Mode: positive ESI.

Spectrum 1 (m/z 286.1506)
strong (>30%): 70.0648 [C4H8N+] 129.1008 136.0746 [C6H8N4+•] 165.0539 181.0959 [C7H11N5O+•] 199.1079 [C9H15N2O3+ (loss of C2H5N3O)] 258.1559 [C10H20N5O3+ (loss of CO)]
medium (5-30%): 84.0798 [C5H10N+] 98.0587 110.0690 112.0857 119.0482 [C6H5N3+•] 123.0433 137.0781 147.0437 154.0855 [C6H10N4O+•] 157.1086 [C6H13N4O+] 182.0812 [C9H12NO3+] 209.0942 227.0977 241.1287 [C10H17N4O3+ (loss of CH3NO)] 286.1473
Result: Ion formula C11H20N5O4+; adduct and structure open. Confidence 0.97. tR 0.5 min.
Ranked candidates for C11H19N5O4 [M+H]+: cyclo(L-arginyl-glutamyl), N=C(N)NCCCC1NC(=O)C(CCC(=O)O)NC1=O 13%; none of these 87%

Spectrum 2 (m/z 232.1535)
strong (>30%): 85.0278 [C4H5O2+] 86.0958 [C5H12N+]
medium (5-30%): 69.0693 [C5H9+] 87.0991 144.0998
weak (<5%): 72.0800 84.0806 [C5H10N+] 86.0323 110.0704 232.1556 [C11H22NO4+ precursor]
Result: Ion formula C11H22NO4+; adduct and structure open. Confidence 0.92. tR 0.8 min.

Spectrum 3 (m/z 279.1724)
strong (>30%): 86.0967 [C5H12N+] 120.0811
medium (5-30%): 166.0871 [C9H12NO2+]
weak (<5%): 69.0703 [C5H9+] 87.0998 121.0841
Result: C15H22N2O3, seen as [M+H]+. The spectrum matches H-Leu-Phe-OH, CC(C)CC(N)C(=O)NC(Cc1ccccc1)C(=O)O (MSI level 2). Regioisomers cannot be ruled out by MS2. tR 2.8 min.

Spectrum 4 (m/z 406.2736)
strong (>30%): 120.0811
medium (5-30%): 86.0966 [C5H12N+] 121.0842 146.1181 [C7H16NO2+] 233.1662 [C14H21N2O+]
weak (<5%): 234.1691 259.2034 [C13H27N2O3+]
Result: Ion C22H36N3O4+, likely [M+H]+ of C22H35N3O4; structure open. Likely class: Polypeptides. Confidence 0.98. tR 4.4 min.

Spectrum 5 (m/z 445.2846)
strong (>30%): 159.0928 [C10H11N2+] 170.0610 [C11H8NO+] 187.0882 [C11H11N2O+] 200.1448 [C14H18N+] 255.1519 272.1778
medium (5-30%): 86.0974 [C5H12N+] 130.0658 [C9H8N+] 132.0806 [C9H10N+] 141.1025 [C7H13N2O+] 143.1182 [C7H15N2O+] 144.0813 [C10H10N+] 145.0766 [C9H9N2+] 146.1183 [C7H16NO2+] 160.0955 198.1296 [C14H16N+] 201.1474 210.1282 [C15H16N+] 227.1567 256.1559 273.1810 283.1450 [C17H19N2O2+]
Result: Ion C24H37N4O4+, likely [M+H]+ of C24H36N4O4; structure open. Confidence 0.96. tR 4.5 min.

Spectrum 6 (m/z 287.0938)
strong (>30%): 147.0447 [C9H7O2+] 167.0345 [C8H7O4+]
medium (5-30%): 119.0491 [C8H7O+] 168.0376 287.0928 [C16H15O5+ precursor]
weak (<5%): 148.0483
Result: Sakuranetin, C16H14O5, [M+H]+, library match (level 2). SMILES COc1cc(O)c2c(c1)OC(c1ccc(O)cc1)CC2=O Regioisomers cannot be ruled out by MS2. tR 5.2 min.

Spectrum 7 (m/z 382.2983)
strong (>30%): 85.0286 [C4H5O2+] 144.1029 [C7H14NO2+] 382.2978 [C22H40NO4+ precursor]
medium (5-30%): 69.0701 [C5H9+] 81.0703 [C6H9+] 86.0324 95.0847 [C7H11+] 109.1016 [C8H13+] 121.1020 [C9H13+] 123.1155 139.1125 [C9H15O+] 147.1167 [C11H15+] 151.0747 [C9H11O2+] 153.1252 161.1350 171.0672 203.1836 241.1444 [C13H21O4+] 255.1610 [C14H23O4+] 267.1670
weak (<5%): 124.1193 191.1068 [C12H15O2+]
Result: Ion formula C22H40NO4+; adduct and structure open. Confidence 1.00. tR 5.7 min.

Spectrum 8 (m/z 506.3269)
strong (>30%): 365.3072 [C23H41O3+]
medium (5-30%): 95.0864 [C7H11+] 291.2683 [C20H35O+] 334.3147 366.3122 467.2975
weak (<5%): 81.0703 97.1027 121.1013 339.2914 [C21H39O3+] 367.3112 461.1916
Result: Lipid: LPE 20:2 (C25H48NO7P, [M+H]+). Double-bond position and branching are not determined. tR 6.7 min.

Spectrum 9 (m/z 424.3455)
strong (>30%): 85.0287 [C4H5O2+] 424.3449 [C25H46NO4+ precursor]
medium (5-30%): 109.1014 [C8H13+] 144.1015 [C7H14NO2+]
weak (<5%): 83.0857 [C6H11+] 86.0308 95.0862 [C7H11+] 107.0867 121.1001 123.1178 129.0787 133.1035 135.1157 145.1036 147.1140 161.1324 165.0941 245.2267 [C18H29+] 263.2398 309.2100 337.2046 355.2213
Result: Ion formula C25H46NO4+; adduct and structure open. Confidence 1.00. tR 6.7 min.

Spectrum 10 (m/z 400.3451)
strong (>30%): 85.0287 [C4H5O2+] 400.3460 [C23H46NO4+ precursor]
medium (5-30%): 144.1026 [C7H14NO2+] 239.2377 [C16H31O+] 283.2646 [C18H35O2+] 341.2715 [C20H37O4+ (loss of C3H9N)]
weak (<5%): 86.0331 145.1038 342.2709
Result: Fragments are those of a acylcarnitine. Mass fits CAR 16:0, C23H45NO4, as [M+H]+. tR 7.0 min.

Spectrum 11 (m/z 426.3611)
strong (>30%): 85.0282 [C4H5O2+] 339.2220 426.3600 [C25H48NO4+ precursor]
medium (5-30%): 144.1021 [C7H14NO2+] 151.0756 [C9H11O2+] 165.0902 265.2565 297.2103 311.2183 340.2207 357.2323 358.2356 367.2874 [C22H39O4+ (loss of C3H9N)] 375.2465
weak (<5%): 83.0867 [C6H11+] 111.1167 [C8H15+] 145.1069 149.1315 167.1416 191.1055 205.1217 [C13H17O2+] 355.2046
Result: Level 3: CAR 18:1 | C25H47NO4 | [M+H]+. tR 7.2 min.

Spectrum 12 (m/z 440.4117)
strong (>30%): 283.2654 [C18H35O2+] 340.3235 [C21H42NO2+] 341.3269 440.4113 [C27H54NO3+ precursor]
medium (5-30%): 102.0933 165.0928 284.2676 300.2915 [C18H38NO2+] 342.3310
weak (<5%): 123.1170 [C9H15+] 285.2702
Result: Ion C27H54NO3+, likely [M+H]+ of C27H53NO3; structure open. Confidence 0.93. tR 7.5 min.
Ranked candidates for C27H53NO3 [M+H]+: CCCCCCCCCCCCCCCC(=O)OCCN1C(C)(C)CC(O)CC1(C)C (in silico) 20%; none of these 80%

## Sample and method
Source: Mus musculus
Instrument: impact
Study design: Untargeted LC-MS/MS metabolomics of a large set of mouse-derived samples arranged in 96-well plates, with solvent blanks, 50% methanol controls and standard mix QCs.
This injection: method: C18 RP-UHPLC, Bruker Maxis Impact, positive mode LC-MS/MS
Keywords: GNPS, Metabolomics, mus musculus
